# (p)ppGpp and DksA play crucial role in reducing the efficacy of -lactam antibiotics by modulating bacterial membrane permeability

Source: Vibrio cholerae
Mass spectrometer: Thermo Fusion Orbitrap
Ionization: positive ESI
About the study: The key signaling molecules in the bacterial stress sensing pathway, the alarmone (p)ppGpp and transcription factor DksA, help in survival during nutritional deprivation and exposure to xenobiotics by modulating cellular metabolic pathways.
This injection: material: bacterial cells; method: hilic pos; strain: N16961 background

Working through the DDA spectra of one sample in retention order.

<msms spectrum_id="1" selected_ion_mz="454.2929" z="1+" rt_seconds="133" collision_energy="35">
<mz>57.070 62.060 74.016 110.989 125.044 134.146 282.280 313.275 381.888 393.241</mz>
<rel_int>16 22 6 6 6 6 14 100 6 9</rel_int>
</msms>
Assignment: Lipid: LPE 16:0 (C21H44NO7P, [M+H]+).
Fragment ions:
- 57.070 C4H9+
- 62.060 C2H8NO+
- 282.280 C18H36NO+
- 313.275 C19H37O3+
- 393.241 C19H38O6P+ (loss of C2H7NO)

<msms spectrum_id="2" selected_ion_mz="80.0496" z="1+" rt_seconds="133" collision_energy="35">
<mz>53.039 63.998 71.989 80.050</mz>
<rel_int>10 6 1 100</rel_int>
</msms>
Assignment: Composition C5H6N+; not identified further. May be an in-source fragment.
Fragment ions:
- 53.039 C4H5+ (loss of HCN)
- 80.050 precursor

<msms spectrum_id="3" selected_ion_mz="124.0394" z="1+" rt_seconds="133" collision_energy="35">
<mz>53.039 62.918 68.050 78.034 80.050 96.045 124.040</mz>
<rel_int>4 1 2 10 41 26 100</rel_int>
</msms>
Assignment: Level 2: nicotinic acid | C6H5NO2 | [M+H]+ | O=C(O)c1cccnc1 Ambiguous: Isonicotinic acid (O=C(O)c1ccncc1) fits too.
Fragment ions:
- 53.039 C4H5+ (loss of C2HNO2)
- 68.050 C4H6N+ (loss of C2O2)
- 78.034 C5H4N+ (loss of CH2O2)
- 80.050 C5H6N+ (loss of CO2)
- 96.045 C5H6NO+ (loss of CO)
- 124.040 precursor

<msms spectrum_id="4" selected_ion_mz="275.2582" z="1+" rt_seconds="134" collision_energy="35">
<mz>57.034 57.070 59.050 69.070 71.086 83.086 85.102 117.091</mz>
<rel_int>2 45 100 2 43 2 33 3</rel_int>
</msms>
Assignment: Likely formula C16H34O3 ([M+H]+, ion C16H35O3+).
Fragment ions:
- 57.070 C4H9+
- 59.050 C3H7O+
- 71.086 C5H11+
- 85.102 C6H13+
Structure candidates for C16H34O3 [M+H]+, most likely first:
- 1-(1-decoxypropan-2-yloxy)propan-2-ol, CCCCCCCCCCOCC(C)OCC(C)O 11%
- CC(C)CCCC(C)CCOCC(C)OCC(C)O (in silico) 8%
- something else 81%

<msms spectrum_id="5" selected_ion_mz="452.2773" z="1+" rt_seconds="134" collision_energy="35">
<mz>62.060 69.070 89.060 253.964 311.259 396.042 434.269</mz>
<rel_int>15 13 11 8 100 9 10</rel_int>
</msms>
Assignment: lysophosphatidylethanolamine; LPE 16:1; C21H42NO7P; [M+H]+.
Fragment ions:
- 62.060 C2H8NO+
- 69.070 C5H9+
- 89.060 C4H9O2+
- 311.259 C19H35O3+
- 434.269 C21H41NO6P+ (loss of H2O)

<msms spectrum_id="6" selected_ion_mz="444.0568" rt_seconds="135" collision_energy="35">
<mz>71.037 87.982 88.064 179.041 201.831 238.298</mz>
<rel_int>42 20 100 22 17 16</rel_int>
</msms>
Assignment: Not annotated.

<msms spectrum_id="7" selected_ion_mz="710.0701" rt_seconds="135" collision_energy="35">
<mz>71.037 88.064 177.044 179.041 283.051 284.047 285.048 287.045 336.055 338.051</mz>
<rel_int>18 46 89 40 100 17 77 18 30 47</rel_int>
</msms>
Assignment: Unassigned.

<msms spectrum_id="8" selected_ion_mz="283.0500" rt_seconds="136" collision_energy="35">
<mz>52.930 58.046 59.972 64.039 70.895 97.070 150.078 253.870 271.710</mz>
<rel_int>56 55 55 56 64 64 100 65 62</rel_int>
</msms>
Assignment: Unknown.

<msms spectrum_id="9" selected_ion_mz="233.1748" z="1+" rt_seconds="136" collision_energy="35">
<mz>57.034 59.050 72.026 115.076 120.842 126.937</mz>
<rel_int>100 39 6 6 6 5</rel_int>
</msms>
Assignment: Composition C12H25O4+; not identified further.
Fragment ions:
- 57.034 C3H5O+
- 59.050 C3H7O+
- 115.076 C6H11O2+
Structure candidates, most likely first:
- C=CCOCC(C)OCC(C)OCC(C)O as [M+H]+ 5%
- Tetrapropylene glycol, CC(O)COC(C)COC(C)COC(C)CO as [M+H-H2O]+ 5%
- something else 90%

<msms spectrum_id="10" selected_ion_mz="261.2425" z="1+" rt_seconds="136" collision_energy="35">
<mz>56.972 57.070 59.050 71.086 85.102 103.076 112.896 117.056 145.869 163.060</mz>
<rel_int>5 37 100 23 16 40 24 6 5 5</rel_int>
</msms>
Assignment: Likely formula C15H32O3 ([M+H]+, ion C15H33O3+).
Fragment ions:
- 57.070 C4H9+
- 59.050 C3H7O+
- 71.086 C5H11+
- 85.102 C6H13+
- 103.076 C5H11O2+
Structure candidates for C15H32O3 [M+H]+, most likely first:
- 1-[2-(2-methoxyethoxy)ethoxy]decane, CCCCCCCCCCOCCOCCOC 45%
- something else 55%

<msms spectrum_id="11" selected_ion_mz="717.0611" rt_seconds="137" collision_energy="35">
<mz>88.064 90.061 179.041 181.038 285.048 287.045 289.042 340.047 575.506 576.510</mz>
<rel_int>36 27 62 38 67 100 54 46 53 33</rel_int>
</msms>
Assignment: Unassigned.

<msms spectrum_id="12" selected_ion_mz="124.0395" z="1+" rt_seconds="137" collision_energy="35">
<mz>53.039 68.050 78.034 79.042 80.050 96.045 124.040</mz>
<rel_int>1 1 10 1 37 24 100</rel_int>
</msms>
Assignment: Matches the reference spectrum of nicotinic acid. Formula C6H5NO2, ion [M+H]+, structure O=C(O)c1cccnc1. The spectrum does not separate it from Isonicotinic acid (O=C(O)c1ccncc1).
Fragment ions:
- 53.039 C4H5+ (loss of C2HNO2)
- 68.050 C4H6N+ (loss of C2O2)
- 78.034 C5H4N+ (loss of CH2O2)
- 80.050 C5H6N+ (loss of CO2)
- 96.045 C5H6NO+ (loss of CO)
- 124.040 precursor

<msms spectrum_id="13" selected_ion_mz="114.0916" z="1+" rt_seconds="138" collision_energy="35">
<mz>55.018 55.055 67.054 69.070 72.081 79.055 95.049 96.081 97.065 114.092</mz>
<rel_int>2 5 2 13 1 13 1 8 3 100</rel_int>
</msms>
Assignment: Composition C6H12NO+; not identified further. May be an in-source fragment.
Fragment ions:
- 55.018 C3H3O+ (loss of C3H9N)
- 55.055 C4H7+ (loss of C2H5NO)
- 67.054 C5H7+ (loss of CH5NO)
- 69.070 C5H9+ (loss of CH3NO)
- 72.081 C4H10N+ (loss of C2H2O)
- 79.055 C6H7+ (loss of H2O + NH3)
- 96.081 C6H10N+ (loss of H2O)
- 97.065 C6H9O+ (loss of NH3)
- 114.092 precursor

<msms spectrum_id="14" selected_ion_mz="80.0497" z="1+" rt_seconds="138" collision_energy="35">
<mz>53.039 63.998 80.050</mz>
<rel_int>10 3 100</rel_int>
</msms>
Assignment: Composition C5H6N+; not identified further. May be an in-source fragment.
Fragment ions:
- 53.039 C4H5+ (loss of HCN)
- 80.050 precursor

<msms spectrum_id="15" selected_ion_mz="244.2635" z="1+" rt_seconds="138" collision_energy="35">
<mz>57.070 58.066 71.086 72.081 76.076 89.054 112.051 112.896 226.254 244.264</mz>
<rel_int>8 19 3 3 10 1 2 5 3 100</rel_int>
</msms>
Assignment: Likely formula C15H33NO ([M+H]+, ion C15H34NO+).
Fragment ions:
- 57.070 C4H9+
- 58.066 C3H8N+
- 71.086 C5H11+
- 72.081 C4H10N+
- 76.076 C3H10NO+
- 226.254 C15H32N+ (loss of H2O)
- 244.264 precursor
Structure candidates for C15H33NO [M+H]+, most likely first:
- 2-[dodecyl(methyl)amino]ethanol, CCCCCCCCCCCCN(C)CCO 10%
- laurixamine, CCCCCCCCCCCCOCCCN 9%
- something else 81%

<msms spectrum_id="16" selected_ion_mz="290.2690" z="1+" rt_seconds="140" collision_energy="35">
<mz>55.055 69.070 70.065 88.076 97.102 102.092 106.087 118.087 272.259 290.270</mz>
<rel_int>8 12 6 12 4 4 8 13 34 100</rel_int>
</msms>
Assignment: Likely formula C16H35NO3 ([M+H]+, ion C16H36NO3+).
Fragment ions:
- 55.055 C4H7+
- 69.070 C5H9+
- 70.065 C4H8N+
- 88.076 C4H10NO+
- 97.102 C7H13+
- 102.092 C5H12NO+
- 106.087 C4H12NO2+
- 118.087 C5H12NO2+
- 272.259 C16H34NO2+ (loss of H2O)
- 290.270 precursor
Structure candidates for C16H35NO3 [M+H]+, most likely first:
- 1-[bis(2-hydroxyethyl)amino]dodecan-2-ol, CCCCCCCCCCC(O)CN(CCO)CCO 14%
- something else 86%

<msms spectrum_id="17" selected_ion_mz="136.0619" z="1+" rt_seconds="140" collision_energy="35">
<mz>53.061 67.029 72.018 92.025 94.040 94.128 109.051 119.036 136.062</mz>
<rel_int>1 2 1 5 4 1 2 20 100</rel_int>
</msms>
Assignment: [M+H]+, C5H5N5, Nc1ncnc2[nH]cnc12, Adenine [level 2].
Fragment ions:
- 67.029 C3H3N2+ (loss of C2H3N3)
- 92.025 C4H2N3+ (loss of CH4N2)
- 94.040 C4H4N3+ (loss of CH2N2)
- 109.051 C4H5N4+ (loss of HCN)
- 119.036 C5H3N4+ (loss of NH3)
- 136.062 precursor

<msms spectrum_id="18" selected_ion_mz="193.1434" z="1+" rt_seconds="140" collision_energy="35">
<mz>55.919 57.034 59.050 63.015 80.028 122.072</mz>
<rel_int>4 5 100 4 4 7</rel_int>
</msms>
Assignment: Composition C9H21O4+; not identified further.
Fragment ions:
- 57.034 C3H5O+
- 59.050 C3H7O+
Structure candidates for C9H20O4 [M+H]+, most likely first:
- 2-[2-(2-hydroxypropoxy)propoxy]propan-1-ol, CC(O)COC(C)COC(C)CO 26%
- CC(CO)OCCCOCCCO (in silico) 3%
- CCOCCC(OCC)OCCO (in silico) 3%
- something else 68%

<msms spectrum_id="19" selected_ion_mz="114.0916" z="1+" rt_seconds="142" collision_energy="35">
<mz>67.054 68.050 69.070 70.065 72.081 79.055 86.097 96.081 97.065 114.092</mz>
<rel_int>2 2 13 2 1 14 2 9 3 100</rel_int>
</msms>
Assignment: Composition C6H12NO+; not identified further.
Fragment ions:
- 67.054 C5H7+ (loss of CH5NO)
- 68.050 C4H6N+ (loss of C2H6O)
- 69.070 C5H9+ (loss of CH3NO)
- 70.065 C4H8N+ (loss of C2H4O)
- 72.081 C4H10N+ (loss of C2H2O)
- 79.055 C6H7+ (loss of H2O + NH3)
- 86.097 C5H12N+ (loss of CO)
- 96.081 C6H10N+ (loss of H2O)
- 97.065 C6H9O+ (loss of NH3)
- 114.092 precursor

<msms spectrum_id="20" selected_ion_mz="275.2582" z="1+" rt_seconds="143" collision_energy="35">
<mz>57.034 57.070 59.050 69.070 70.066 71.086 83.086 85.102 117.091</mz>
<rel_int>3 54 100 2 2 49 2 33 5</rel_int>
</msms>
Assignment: Likely formula C16H34O3 ([M+H]+, ion C16H35O3+).
Fragment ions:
- 57.070 C4H9+
- 59.050 C3H7O+
- 71.086 C5H11+
- 85.102 C6H13+
- 117.091 C6H13O2+
Structure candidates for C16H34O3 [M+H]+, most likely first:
- 1-(1-decoxypropan-2-yloxy)propan-2-ol, CCCCCCCCCCOCC(C)OCC(C)O 11%
- CC(C)CCCC(C)CCOCC(C)OCC(C)O (in silico) 8%
- something else 81%

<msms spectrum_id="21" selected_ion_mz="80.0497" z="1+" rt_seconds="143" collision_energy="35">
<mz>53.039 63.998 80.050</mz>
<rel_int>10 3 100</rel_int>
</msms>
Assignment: Composition C5H6N+; not identified further. May be an in-source fragment.
Fragment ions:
- 53.039 C4H5+ (loss of HCN)
- 80.050 precursor

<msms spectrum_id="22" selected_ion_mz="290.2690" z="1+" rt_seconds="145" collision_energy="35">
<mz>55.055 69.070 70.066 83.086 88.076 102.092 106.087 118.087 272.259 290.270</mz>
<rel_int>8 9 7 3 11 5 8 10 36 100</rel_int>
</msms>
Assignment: Likely formula C16H35NO3 ([M+H]+, ion C16H36NO3+).
Fragment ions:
- 55.055 C4H7+
- 69.070 C5H9+
- 70.066 C4H8N+
- 83.086 C6H11+
- 88.076 C4H10NO+
- 102.092 C5H12NO+
- 106.087 C4H12NO2+
- 118.087 C5H12NO2+
- 272.259 C16H34NO2+ (loss of H2O)
- 290.270 precursor
Structure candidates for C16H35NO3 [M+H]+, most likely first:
- 1-[bis(2-hydroxyethyl)amino]dodecan-2-ol, CCCCCCCCCCC(O)CN(CCO)CCO 14%
- something else 86%

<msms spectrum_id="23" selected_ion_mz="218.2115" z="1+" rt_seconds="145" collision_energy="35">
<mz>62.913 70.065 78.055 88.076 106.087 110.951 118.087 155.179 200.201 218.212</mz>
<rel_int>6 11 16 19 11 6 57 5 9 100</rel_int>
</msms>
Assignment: Composition C12H28NO2+; not identified further.
Fragment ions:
- 70.065 C4H8N+
- 78.055 C2H8NO2+
- 88.076 C4H10NO+
- 106.087 C4H12NO2+
- 118.087 C5H12NO2+
- 200.201 C12H26NO+ (loss of H2O)
- 218.212 precursor
Structure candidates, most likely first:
- Dodecanoic acid, CCCCCCCCCCCC(=O)O as [M+NH4]+ 30%
- 2-[2-hydroxyethyl(octyl)amino]ethanol, CCCCCCCCN(CCO)CCO as [M+H]+ 15%
- something else 55%

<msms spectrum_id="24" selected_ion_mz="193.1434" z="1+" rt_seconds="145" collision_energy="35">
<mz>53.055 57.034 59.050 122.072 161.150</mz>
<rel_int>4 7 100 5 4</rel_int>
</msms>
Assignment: Composition C9H21O4+; not identified further.
Fragment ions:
- 57.034 C3H5O+
- 59.050 C3H7O+
Structure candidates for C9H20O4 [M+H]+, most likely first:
- 2-[2-(2-hydroxypropoxy)propoxy]propan-1-ol, CC(O)COC(C)COC(C)CO 30%
- CC(CO)OCCCOCCCO (in silico) 3%
- something else 67%

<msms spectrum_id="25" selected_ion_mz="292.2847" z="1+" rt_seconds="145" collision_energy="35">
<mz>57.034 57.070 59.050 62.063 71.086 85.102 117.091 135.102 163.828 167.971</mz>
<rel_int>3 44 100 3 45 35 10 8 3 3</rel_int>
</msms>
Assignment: Likely formula C16H34O3 ([M+NH4]+, ion C16H38NO3+).
Fragment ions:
- 57.070 C4H9+
- 59.050 C3H7O+
- 71.086 C5H11+
- 85.102 C6H13+
- 117.091 C6H13O2+
- 135.102 C6H15O3+

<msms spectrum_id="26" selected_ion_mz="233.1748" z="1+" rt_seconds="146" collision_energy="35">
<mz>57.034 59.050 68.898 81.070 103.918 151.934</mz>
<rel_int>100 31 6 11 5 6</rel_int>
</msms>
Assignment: Composition C12H25O4+; not identified further.
Fragment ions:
- 57.034 C3H5O+
- 59.050 C3H7O+
- 81.070 C6H9+
Structure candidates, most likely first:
- C=CCOCC(C)OCC(C)OCC(C)O as [M+H]+ 5%
- Tetrapropylene glycol, CC(O)COC(C)COC(C)COC(C)CO as [M+H-H2O]+ 5%
- something else 90%

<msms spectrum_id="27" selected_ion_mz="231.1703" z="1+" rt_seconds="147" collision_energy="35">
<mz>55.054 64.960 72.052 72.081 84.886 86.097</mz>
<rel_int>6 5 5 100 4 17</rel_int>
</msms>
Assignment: Likely formula C11H22N2O3 ([M+H]+, ion C11H23N2O3+).
Fragment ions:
- 55.054 C4H7+
- 72.081 C4H10N+
- 86.097 C5H12N+
Structure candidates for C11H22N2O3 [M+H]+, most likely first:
- Valylleucine, CC(C)CC(NC(=O)C(N)C(C)C)C(=O)O 8%
- ValylIsoleucine, CCC(C)C(NC(=O)C(N)C(C)C)C(=O)O 5%
- something else 87%

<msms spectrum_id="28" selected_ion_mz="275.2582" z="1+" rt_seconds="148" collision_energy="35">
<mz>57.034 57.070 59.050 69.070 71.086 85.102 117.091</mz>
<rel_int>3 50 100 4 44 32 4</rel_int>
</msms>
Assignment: Likely formula C16H34O3 ([M+H]+, ion C16H35O3+).
Fragment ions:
- 57.070 C4H9+
- 59.050 C3H7O+
- 69.070 C5H9+
- 71.086 C5H11+
- 85.102 C6H13+
- 117.091 C6H13O2+
Structure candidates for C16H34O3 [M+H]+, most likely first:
- 1-(1-decoxypropan-2-yloxy)propan-2-ol, CCCCCCCCCCOCC(C)OCC(C)O 11%
- CC(C)CCCC(C)CCOCC(C)OCC(C)O (in silico) 8%
- something else 81%

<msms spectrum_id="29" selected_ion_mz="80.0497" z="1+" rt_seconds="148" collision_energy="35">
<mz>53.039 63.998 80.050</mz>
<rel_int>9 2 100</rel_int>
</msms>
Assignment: Composition C5H6N+; not identified further. May be an in-source fragment.
Fragment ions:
- 53.039 C4H5+ (loss of HCN)
- 80.050 precursor

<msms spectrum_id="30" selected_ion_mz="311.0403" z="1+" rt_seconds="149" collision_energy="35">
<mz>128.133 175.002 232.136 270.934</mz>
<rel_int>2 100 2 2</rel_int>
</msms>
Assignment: Composition C10H8KN8O2+; not identified further. Another ion of the same compound would help confirm this.
Fragment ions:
- 175.002 C5H4KN4O+
